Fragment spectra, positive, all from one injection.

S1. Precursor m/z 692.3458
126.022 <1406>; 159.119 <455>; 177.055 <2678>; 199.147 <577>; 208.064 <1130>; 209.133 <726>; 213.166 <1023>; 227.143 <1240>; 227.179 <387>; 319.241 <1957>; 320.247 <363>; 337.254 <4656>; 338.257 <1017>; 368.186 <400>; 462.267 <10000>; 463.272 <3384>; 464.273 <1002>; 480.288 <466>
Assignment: C36H54NO10S+; most likely C36H53NO10S as [M+H]+. No structure assigned. Likely class: Steroids and steroid derivatives. Confidence 0.91. RT = 338 s.
Structure candidates for C36H53NO10S [M+H]+, most likely first: COc1cc(C=CC(=O)OC2CCC3(C)C(C2)CC(O)C2C3CC(O)C3(C)C(C(C)CCC(=O)NCCS(=O)(=O)O)CCC23)ccc1O (in silico) (0.17) | none of these (0.83)
Assigned peaks: 126.022 C2H8NO3S+ | 177.055 C10H9O3+ | 208.064 C7H14NO4S+ | 209.133 C16H17+ | 227.143 C16H19O+ | 319.241 C24H31+ | 337.254 C24H33O+ | 368.186 C22H26NO4+

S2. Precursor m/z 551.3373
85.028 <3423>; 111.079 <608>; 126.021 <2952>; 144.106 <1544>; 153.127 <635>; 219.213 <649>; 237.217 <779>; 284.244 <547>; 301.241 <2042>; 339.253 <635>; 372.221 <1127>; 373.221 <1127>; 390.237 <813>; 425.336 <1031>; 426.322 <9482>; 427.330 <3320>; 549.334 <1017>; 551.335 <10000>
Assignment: C26H51N2O8S+; most likely C26H50N2O8S as [M+H]+. No structure assigned. Likely class: Fatty Acyls. Confidence 0.94. RT = 289 s.
Structure candidates for C26H50N2O8S [M+H]+, most likely first: C[N+](C)(C)CC(CC(=O)[O-])OC(=O)CCCCCCCCCCCCCCCC(=O)NCCS(=O)(=O)O (in silico) (0.20) | none of these (0.80)
Assigned peaks: 85.028 C4H5O2+ | 153.127 C10H17O+ | 301.241 C20H31NO+• | 339.253 C20H35O4+ | 372.221 C19H34NO4S+ | 425.336 C24H45N2O4+ | 426.322 C24H44NO5+ | 551.335 precursor

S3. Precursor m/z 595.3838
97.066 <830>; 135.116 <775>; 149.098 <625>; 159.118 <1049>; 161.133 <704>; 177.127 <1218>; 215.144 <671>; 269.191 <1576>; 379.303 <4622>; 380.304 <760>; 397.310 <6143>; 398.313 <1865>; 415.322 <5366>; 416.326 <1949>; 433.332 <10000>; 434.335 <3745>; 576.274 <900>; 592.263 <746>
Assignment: C33H55O9+; most likely C33H54O9 as [M+H]+. No structure assigned. Likely class: Steroids and steroid derivatives. Confidence 0.90. RT = 300 s.
Assigned peaks: 135.116 C10H15+ | 159.118 C12H15+ | 161.133 C12H17+ | 177.127 C12H17O+ | 215.144 C15H19O+ | 269.191 C19H25O+ | 397.310 C27H41O2+ | 415.322 C27H43O3+ | 433.332 C27H45O4+

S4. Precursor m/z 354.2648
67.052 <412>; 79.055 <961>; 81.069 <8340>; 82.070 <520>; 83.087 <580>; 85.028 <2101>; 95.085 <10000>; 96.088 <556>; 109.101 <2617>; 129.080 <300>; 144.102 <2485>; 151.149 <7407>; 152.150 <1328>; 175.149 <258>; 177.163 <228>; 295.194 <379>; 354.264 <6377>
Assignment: Composition C20H36NO4+; not identified further. Likely class: Fatty Acyls. Confidence 0.99. RT = 317 s.
Assigned peaks: 79.055 C6H7+ | 81.069 C6H9+ | 85.028 C4H5O2+ | 95.085 C7H11+ | 109.101 C8H13+ | 144.102 C7H14NO2+ | 151.149 C11H19+ | 354.264 precursor

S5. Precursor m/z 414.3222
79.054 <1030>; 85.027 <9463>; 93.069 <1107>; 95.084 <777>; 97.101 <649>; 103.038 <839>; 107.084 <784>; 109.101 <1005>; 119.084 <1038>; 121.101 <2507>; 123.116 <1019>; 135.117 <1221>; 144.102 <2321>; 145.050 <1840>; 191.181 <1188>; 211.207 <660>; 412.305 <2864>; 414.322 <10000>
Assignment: acylcarnitine; CAR 16:1;O; C23H43NO5; [M+H]+. RT = 343 s.
Assigned peaks: 79.054 C6H7+ | 93.069 C7H9+ | 97.101 C7H13+ | 103.038 C4H7O3+ | 109.101 C8H13+ | 121.101 C9H13+ | 123.116 C9H15+ | 135.117 C10H15+ | 144.102 C7H14NO2+ | 145.050 C6H9O4+ | 414.322 precursor

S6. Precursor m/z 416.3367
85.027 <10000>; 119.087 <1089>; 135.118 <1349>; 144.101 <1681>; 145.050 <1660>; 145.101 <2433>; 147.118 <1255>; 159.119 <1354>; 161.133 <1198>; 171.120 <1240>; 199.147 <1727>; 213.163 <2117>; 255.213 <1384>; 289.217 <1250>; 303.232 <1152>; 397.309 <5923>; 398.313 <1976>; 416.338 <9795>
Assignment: CAR 16:0;O, C23H45NO5, [M+H]+; acylcarnitine by its class-specific fragments. Only the carbons, unsaturation and extra oxygens of the chain are known. RT = 365 s.
Assigned peaks: 119.087 C9H11+ | 144.101 C7H14NO2+ | 145.050 C6H9O4+ | 145.101 C11H13+ | 161.133 C12H17+ | 199.147 C15H19+ | 213.163 C16H21+ | 303.232 C20H31O2+ | 416.338 precursor

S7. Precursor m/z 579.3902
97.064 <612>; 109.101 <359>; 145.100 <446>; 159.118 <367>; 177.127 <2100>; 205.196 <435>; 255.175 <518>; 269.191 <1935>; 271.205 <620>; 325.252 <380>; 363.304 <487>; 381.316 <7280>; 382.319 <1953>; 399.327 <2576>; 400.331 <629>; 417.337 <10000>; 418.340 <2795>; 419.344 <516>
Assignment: C33H55O8+; most likely C33H54O8 as [M+H]+. No structure assigned. Likely class: Steroids and steroid derivatives. Confidence 0.97. RT = 339 s.
Assigned peaks: 97.064 C6H9O+ | 177.127 C12H17O+ | 205.196 C15H25+ | 255.175 C18H23O+ | 269.191 C19H25O+ | 271.205 C19H27O+ | 381.316 C27H41O+ | 399.327 C27H43O2+ | 417.337 C27H45O3+

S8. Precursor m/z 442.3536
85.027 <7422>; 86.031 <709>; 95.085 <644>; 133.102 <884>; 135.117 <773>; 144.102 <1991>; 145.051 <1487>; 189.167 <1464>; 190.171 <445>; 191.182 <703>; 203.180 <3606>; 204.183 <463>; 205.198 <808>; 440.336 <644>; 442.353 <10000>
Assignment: [M+H]+ of CAR 18:1;O, C25H47NO5 (rule-based lipid annotation). RT = 376 s.
Assigned peaks: 95.085 C7H11+ | 133.102 C10H13+ | 135.117 C10H15+ | 144.102 C7H14NO2+ | 203.180 C15H23+ | 442.353 precursor

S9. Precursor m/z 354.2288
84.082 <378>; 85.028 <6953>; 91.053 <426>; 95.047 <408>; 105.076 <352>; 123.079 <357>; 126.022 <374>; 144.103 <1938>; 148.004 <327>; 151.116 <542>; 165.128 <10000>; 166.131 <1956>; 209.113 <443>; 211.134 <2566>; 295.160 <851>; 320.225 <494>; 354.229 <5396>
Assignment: acylcarnitine; CAR 12:3;O; C19H31NO5; [M+H]+. RT = 288 s.
Assigned peaks: 85.028 C4H5O2+ | 91.053 C7H7+ | 144.103 C7H14NO2+ | 165.128 C11H17O+ | 211.134 C12H19O3+ | 354.229 precursor

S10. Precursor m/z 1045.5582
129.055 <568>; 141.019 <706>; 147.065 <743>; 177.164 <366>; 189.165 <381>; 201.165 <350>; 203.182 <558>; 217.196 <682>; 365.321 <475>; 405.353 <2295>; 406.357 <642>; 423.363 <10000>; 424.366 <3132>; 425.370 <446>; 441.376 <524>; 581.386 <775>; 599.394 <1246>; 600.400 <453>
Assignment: C52H85O21+; most likely C52H84O21 as [M+H]+. No structure assigned. Confidence 0.95. RT = 313 s.
Structure candidates for C52H84O21 [M+H]+, most likely first: CC1OC(OC2C(OC3C(OC4CCC5(C)C(CCC6(C)C5CC=C5C7CC(C)(C)CC(OC8OCC(O)C(O)C8O)C7(C)CCC56C)C4(C)CO)OC(C(=O)O)C(O)C3O)OCC(O)C2O)C(O)C(O)C1O (0.18) | none of these (0.82)
Assigned peaks: 129.055 C6H9O3+ | 141.019 C6H5O4+ | 147.065 C6H11O4+ | 217.196 C16H25+ | 365.321 C27H41+ | 405.353 C30H45+ | 423.363 C30H47O+ | 441.376 C30H49O2+ | 581.386 C36H53O6+ | 599.394 C36H55O7+

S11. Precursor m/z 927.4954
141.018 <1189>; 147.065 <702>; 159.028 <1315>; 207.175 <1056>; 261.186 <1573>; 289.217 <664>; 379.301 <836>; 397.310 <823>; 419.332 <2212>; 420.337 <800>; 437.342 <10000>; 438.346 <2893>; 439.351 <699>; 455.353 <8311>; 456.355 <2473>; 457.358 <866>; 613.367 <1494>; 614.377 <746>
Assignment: C47H75O18+; most likely C47H74O18 as [M+H]+. No structure assigned. Likely class: Prenol lipids. Confidence 0.93. RT = 286 s.
Assigned peaks: 141.018 C6H5O4+ | 147.065 C6H11O4+ | 207.175 C14H23O+ | 261.186 C17H25O2+ | 289.217 C19H29O2+ | 379.301 C27H39O+ | 397.310 C27H41O2+ | 419.332 C30H43O+ | 437.342 C30H45O2+ | 455.353 C30H47O3+

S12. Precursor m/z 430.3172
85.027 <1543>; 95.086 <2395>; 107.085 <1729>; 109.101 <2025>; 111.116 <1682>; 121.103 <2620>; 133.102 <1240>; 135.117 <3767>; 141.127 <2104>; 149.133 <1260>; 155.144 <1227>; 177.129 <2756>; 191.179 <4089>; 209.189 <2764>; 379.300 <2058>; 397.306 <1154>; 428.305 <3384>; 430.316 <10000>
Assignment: Composition C23H44NO6+; not identified further. Confidence 0.95. RT = 302 s.
Assigned peaks: 95.086 C7H11+ | 107.085 C8H11+ | 109.101 C8H13+ | 133.102 C10H13+ | 135.117 C10H15+ | 141.127 C9H17O+ | 149.133 C11H17+ | 155.144 C10H19O+ | 191.179 C14H23+ | 209.189 C14H25O+ | 430.316 precursor

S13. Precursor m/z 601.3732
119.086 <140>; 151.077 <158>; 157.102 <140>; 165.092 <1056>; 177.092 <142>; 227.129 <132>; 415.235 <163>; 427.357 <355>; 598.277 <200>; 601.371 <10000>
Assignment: C33H54NaO8+; most likely C33H54O8 as [M+Na]+. No structure assigned. Likely class: Steroids and steroid derivatives. This ion alone may not settle the call. Confidence 0.91. RT = 349 s.
Assigned peaks: 119.086 C9H11+ | 157.102 C12H13+ | 165.092 C10H13O2+ | 227.129 C12H19O4+ | 415.235 C21H35O8+ | 601.371 precursor

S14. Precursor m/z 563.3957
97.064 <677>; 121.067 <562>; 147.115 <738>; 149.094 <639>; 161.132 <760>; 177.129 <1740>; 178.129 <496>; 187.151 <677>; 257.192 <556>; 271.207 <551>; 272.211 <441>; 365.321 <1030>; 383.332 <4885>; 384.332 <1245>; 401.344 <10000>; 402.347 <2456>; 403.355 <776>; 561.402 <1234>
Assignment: C33H55O7+; most likely C33H54O7 as [M+H]+. No structure assigned. Likely class: Steroids and steroid derivatives. Confidence 0.97. RT = 442 s.
Assigned peaks: 97.064 C6H9O+ | 161.132 C12H17+ | 271.207 C19H27O+ | 365.321 C27H41+ | 383.332 C27H43O+ | 401.344 C27H45O2+ | 403.355 C27H47O2+

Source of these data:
Organism: Acinonyx jubatus
MS platform: maXis
Preparation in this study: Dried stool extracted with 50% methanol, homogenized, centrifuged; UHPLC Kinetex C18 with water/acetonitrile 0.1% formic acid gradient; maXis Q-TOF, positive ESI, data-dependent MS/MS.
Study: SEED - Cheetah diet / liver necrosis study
